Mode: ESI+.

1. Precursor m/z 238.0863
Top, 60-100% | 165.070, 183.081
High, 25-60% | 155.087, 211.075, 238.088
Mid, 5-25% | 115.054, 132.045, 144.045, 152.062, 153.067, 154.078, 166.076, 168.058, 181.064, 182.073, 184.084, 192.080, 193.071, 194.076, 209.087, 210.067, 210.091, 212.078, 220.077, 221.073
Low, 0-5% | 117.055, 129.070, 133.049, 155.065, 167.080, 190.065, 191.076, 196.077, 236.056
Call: The ion is C15H12NO2+. Retention 4.5 min.
Peaks:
115.054 C9H7+ (C6H5NO2 lost)
129.070 C10H9+ (C5H3NO2 lost)
132.045 C8H6NO+ (C7H6O lost)
144.045 C9H6NO+ (C6H6O lost)
155.087 C12H11+ (C3HNO2 lost)
165.070 C13H9+ (C2H3NO2 lost)
183.081 C13H11O+ (C2HNO lost)
220.077 C15H10NO+ (H2O lost)
238.088 C15H12NO2+ precursor

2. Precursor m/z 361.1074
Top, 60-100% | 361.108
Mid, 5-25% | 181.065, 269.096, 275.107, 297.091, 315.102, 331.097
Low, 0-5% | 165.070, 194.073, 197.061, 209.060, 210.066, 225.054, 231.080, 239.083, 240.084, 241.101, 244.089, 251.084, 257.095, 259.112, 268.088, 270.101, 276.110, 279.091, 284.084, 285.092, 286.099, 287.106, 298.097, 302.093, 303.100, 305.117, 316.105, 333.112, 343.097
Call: C22H17O5+; most likely C22H16O5 as [M+H]+. No structure assigned. Class: Neoflavonoids. Retention 4.6 min.
Peaks:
165.070 C13H9+ (C9H8O5 lost)
181.065 C13H9O+ (C9H8O4 lost)
194.073 C14H10O+•
197.061 C13H9O2+ (C9H8O3 lost)
209.060 C14H9O2+ (C8H8O3 lost)
244.089 C18H12O+•
259.112 C19H15O+ (C3H2O4 lost)
275.107 C19H15O2+ (C3H2O3 lost)
285.092 C20H13O2+ (C2H4O3 lost)
297.091 C21H13O2+ (CH2O2 + H2O lost)
315.102 C21H15O3+ (CH2O2 lost)
331.097 C21H15O4+ (CH2O lost)
343.097 C22H15O4+ (H2O lost)
361.108 C22H17O5+ precursor

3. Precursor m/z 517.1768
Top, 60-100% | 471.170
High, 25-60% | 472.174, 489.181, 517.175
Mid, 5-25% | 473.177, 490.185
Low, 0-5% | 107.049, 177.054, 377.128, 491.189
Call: C22H23F2N8O5+ fits the precursor and fragments; [M+H]+ of C22H22F2N8O5. Structure not assigned. Retention 5.0 min.
Peaks:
471.170 C21H21F2N8O3+ (CH2O2 lost)
489.181 C21H23F2N8O4+ (CO lost)
517.175 C22H23F2N8O5+ precursor

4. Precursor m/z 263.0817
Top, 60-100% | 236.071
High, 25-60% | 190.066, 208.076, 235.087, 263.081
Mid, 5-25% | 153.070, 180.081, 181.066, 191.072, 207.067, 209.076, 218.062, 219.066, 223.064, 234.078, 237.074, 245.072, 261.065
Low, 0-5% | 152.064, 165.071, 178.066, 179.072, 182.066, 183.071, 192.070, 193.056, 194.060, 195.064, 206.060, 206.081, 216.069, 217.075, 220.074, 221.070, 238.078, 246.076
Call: C16H11N2O2+; most likely C16H10N2O2 as [M+H]+. No structure assigned. Retention 5.3 min.
Structure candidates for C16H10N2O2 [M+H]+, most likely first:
2,3-bis(4-hydroxyphenyl)but-2-enedinitrile, N#CC(=C(C#N)c1ccc(O)cc1)c1ccc(O)cc1 7%
N#CCc1ccc2c(c1N)C(=O)c1ccccc1C2=O (in silico) 7%
2,3-bis(4-hydroxyphenyl)-3-isocyanoprop-2-enenitrile, [C-]#[N+]C(=C(C#N)c1ccc(O)cc1)c1ccc(O)cc1 4%
1,4-dihydronaphtho[2,3-h]cinnoline-7,12-dione, O=C1c2ccccc2C(=O)c2c1ccc1c2NN=CC1 4%
other 78%
Peaks:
153.070 C12H9+ (C4H2N2O2 lost)
180.081 C13H10N+ (C3HNO2 lost)
181.066 C13H9O+ (C3H2N2O lost)
190.066 C14H8N+ (C2H3NO2 lost)
206.060 C14H8NO+ (C2H3NO lost)
208.076 C14H10NO+ (C2HNO lost)
223.064 C14H9NO2+•
235.087 C15H11N2O+ (CO lost)
236.071 C15H10NO2+ (HCN lost)
245.072 C16H9N2O+ (H2O lost)
263.081 C16H11N2O2+ precursor

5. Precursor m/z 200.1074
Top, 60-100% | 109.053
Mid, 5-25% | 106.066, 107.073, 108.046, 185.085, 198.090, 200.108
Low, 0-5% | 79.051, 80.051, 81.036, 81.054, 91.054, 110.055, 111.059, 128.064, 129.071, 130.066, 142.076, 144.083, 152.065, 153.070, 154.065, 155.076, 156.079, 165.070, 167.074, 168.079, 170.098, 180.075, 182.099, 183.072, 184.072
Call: C13H14NO+; most likely C13H13NO as [M+H]+. No structure assigned. Class: Benzene and substituted derivatives. Retention 5.6 min.
Peaks:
106.066 C7H8N+ (C6H6O lost)
107.073 C7H9N+•
108.046 C6H6NO+ (C7H8 lost)
109.053 C6H7NO+•
154.065 C11H8N+ (C2H6O lost)
200.108 C13H14NO+ precursor

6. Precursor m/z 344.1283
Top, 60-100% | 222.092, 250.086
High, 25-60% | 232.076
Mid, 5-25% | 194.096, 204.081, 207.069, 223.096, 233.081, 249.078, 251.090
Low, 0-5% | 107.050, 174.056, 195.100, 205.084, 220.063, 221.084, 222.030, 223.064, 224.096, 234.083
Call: C22H18NO3+; most likely C22H17NO3 as [M+H]+. No structure assigned. Retention 5.6 min.
Peaks:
194.096 C14H12N+ (C8H6O3 lost)
222.092 C15H12NO+ (C7H6O2 lost)
232.076 C16H10NO+ (C6H8O2 lost)
250.086 C16H12NO2+ (C6H6O lost)

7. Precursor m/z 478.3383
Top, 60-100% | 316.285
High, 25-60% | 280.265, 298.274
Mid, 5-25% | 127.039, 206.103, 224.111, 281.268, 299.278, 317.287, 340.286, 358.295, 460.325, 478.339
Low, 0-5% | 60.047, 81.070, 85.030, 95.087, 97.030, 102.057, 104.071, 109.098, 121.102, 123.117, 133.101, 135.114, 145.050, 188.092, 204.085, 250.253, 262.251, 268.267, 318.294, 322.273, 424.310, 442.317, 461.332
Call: C24H48NO8+; most likely C24H47NO8 as [M+H]+. No structure assigned. Retention 5.9 min.
Peaks:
127.039 C6H7O3+
206.103 C8H16NO5+
280.265 C18H34NO+ (C6H14O7 lost)
316.285 C18H38NO3+ (C6H10O5 lost)
340.286 C20H38NO3+ (C4H10O5 lost)
358.295 C20H40NO4+ (C4H8O4 lost)
478.339 C24H48NO8+ precursor

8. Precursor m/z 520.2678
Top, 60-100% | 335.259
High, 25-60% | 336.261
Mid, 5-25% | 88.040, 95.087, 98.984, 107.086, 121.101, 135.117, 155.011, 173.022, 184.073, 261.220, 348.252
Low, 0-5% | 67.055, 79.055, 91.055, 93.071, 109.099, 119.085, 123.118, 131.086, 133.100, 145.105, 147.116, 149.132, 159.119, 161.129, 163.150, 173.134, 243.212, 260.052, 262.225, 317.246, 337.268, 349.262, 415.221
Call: The ion is C24H43NO9P+. Class: Glycerophospholipids. Retention 6.4 min.
Peaks:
88.040 C3H6NO2+
98.984 H4O4P+
107.086 C8H11+
121.101 C9H13+
135.117 C10H15+
155.011 C3H8O5P+
173.022 C3H10O6P+
184.073 C5H15NO4P+
243.212 C18H27+
335.259 C21H35O3+ (C3H8NO6P lost)

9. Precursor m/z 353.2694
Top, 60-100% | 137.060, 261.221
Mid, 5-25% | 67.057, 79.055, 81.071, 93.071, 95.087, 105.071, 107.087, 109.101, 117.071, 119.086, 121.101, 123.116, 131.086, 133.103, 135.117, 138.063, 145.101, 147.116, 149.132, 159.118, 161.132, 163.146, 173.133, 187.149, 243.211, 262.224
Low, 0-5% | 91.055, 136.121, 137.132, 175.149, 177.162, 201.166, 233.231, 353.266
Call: C21H37O4+; most likely C21H36O4 as [M+H]+. No structure assigned. Retention 6.4 min.
Peaks:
79.055 C6H7+
81.071 C6H9+
93.071 C7H9+
95.087 C7H11+
107.087 C8H11+
109.101 C8H13+
117.071 C9H9+
119.086 C9H11+
121.101 C9H13+
123.116 C9H15+
131.086 C10H11+
133.103 C10H13+
135.117 C10H15+
137.060 C8H9O2+
137.132 C10H17+
149.132 C11H17+
159.118 C12H15+ (C9H22O4 lost)
161.132 C12H17+ (C9H20O4 lost)
173.133 C13H17+ (C8H20O4 lost)
175.149 C13H19+ (C8H18O4 lost)
187.149 C14H19+ (C7H18O4 lost)
243.211 C18H27+ (C3H10O4 lost)
261.221 C18H29O+ (C3H8O3 lost)
353.266 C21H37O4+ precursor

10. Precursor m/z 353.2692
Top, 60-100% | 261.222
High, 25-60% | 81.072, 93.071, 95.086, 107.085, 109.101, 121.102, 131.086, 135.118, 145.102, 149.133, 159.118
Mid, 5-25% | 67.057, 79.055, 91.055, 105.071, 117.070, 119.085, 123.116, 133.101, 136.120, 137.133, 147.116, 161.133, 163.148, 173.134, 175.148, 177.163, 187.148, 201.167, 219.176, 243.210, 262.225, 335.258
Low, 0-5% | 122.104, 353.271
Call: [M+H]+ of MG 18:3, C21H36O4. Retention 6.9 min.
Peaks:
79.055 C6H7+
91.055 C7H7+
93.071 C7H9+
95.086 C7H11+
105.071 C8H9+
107.085 C8H11+
109.101 C8H13+
117.070 C9H9+
119.085 C9H11+
121.102 C9H13+
131.086 C10H11+
133.101 C10H13+
135.118 C10H15+
137.133 C10H17+
145.102 C11H13+
149.133 C11H17+
159.118 C12H15+ (C9H22O4 lost)
161.133 C12H17+ (C9H20O4 lost)
163.148 C12H19+ (C9H18O4 lost)
175.148 C13H19+ (C8H18O4 lost)
219.176 C15H23O+ (C6H14O3 lost)
261.222 C18H29O+ (C3H8O3 lost)
335.258 C21H35O3+ (H2O lost)
353.271 C21H37O4+ precursor

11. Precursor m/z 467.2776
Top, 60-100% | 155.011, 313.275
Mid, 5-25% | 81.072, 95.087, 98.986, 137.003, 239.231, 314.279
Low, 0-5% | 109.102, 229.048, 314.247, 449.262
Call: The ion is C22H44O8P+. Class: Glycerophospholipids. Retention 7.1 min.
Peaks:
155.011 C3H8O5P+
313.275 C19H37O3+ (C3H7O5P lost)

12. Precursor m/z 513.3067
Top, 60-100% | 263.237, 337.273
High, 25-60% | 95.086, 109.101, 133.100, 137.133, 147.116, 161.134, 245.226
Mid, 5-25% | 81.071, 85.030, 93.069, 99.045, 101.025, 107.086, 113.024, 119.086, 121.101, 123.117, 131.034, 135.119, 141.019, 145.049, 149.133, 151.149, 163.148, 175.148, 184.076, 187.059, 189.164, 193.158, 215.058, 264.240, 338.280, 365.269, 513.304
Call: The ion is C27H45O9+. Retention 7.2 min.
Peaks:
93.069 C7H9+
95.086 C7H11+
99.045 C5H7O2+
107.086 C8H11+
109.101 C8H13+
113.024 C5H5O3+
119.086 C9H11+
121.101 C9H13+
123.117 C9H15+
131.034 C5H7O4+
137.133 C10H17+
141.019 C6H5O4+
149.133 C11H17+
151.149 C11H19+
161.134 C12H17+
163.148 C12H19+
175.148 C13H19+
189.164 C14H21+
263.237 C18H31O+
513.304 C27H45O9+ precursor

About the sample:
Source given for the study: food metagenome
Acquired on: maXis
Food category: food_source_plant
Extract: ethanol-water (19:1)
Material: Bamboo_shoots_cooked_fat_added_in_cooking
Setting: solid material, frozen
Method: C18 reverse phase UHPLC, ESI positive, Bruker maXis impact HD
Dataset: GFOP - Food - Beverage - Data set 1
